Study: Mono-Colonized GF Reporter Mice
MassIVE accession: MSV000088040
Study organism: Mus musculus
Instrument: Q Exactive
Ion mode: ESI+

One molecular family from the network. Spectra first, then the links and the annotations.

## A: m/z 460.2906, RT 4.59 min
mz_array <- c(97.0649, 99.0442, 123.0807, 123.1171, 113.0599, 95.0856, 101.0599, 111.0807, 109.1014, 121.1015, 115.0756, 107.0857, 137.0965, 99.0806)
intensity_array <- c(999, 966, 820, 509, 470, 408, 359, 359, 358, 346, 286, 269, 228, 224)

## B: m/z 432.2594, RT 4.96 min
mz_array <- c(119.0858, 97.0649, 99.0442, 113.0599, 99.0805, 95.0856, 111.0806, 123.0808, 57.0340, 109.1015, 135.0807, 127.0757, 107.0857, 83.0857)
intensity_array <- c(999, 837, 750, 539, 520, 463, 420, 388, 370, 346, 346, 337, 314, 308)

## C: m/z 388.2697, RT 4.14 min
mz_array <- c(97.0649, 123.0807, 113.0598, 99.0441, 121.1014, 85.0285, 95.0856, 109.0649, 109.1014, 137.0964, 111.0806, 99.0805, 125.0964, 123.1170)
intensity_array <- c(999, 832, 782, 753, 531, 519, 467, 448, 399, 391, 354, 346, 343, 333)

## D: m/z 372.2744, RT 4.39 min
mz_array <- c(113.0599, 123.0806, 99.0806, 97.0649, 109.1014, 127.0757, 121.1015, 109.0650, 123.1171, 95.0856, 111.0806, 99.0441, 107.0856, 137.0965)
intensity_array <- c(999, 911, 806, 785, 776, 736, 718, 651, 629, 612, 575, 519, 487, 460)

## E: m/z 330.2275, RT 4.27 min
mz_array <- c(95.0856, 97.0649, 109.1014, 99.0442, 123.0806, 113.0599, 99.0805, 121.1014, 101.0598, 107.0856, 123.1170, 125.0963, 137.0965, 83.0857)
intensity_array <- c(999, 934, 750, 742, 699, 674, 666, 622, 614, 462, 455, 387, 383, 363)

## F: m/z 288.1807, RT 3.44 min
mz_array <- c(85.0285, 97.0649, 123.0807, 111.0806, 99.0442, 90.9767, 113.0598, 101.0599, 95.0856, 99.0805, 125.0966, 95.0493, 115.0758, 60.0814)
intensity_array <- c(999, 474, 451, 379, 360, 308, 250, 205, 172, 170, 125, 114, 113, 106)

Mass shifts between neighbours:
A = C +C3H4O2 (72.0209)
C = D +O (15.9953)
C = E +C3H6O (58.0422)
B = C +CO2 (43.9897)
C = F +C6H12O (100.0890)

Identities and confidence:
C: Level 3: CAR 13:1;O2 | C20H37NO6 | [M+H]+.
A: Best ion formula, uncertain: C23H42NO8+. Estimated probability 0.80.
D: Ion formula C20H38NO5+; adduct and structure open.
E: Ion formula C17H32NO5+; adduct and structure open.
B: Best ion formula, uncertain: C21H38NO8+. Estimated probability 0.83.
F: Level 3: CAR 7:1;O | C14H25NO5 | [M+H]+.
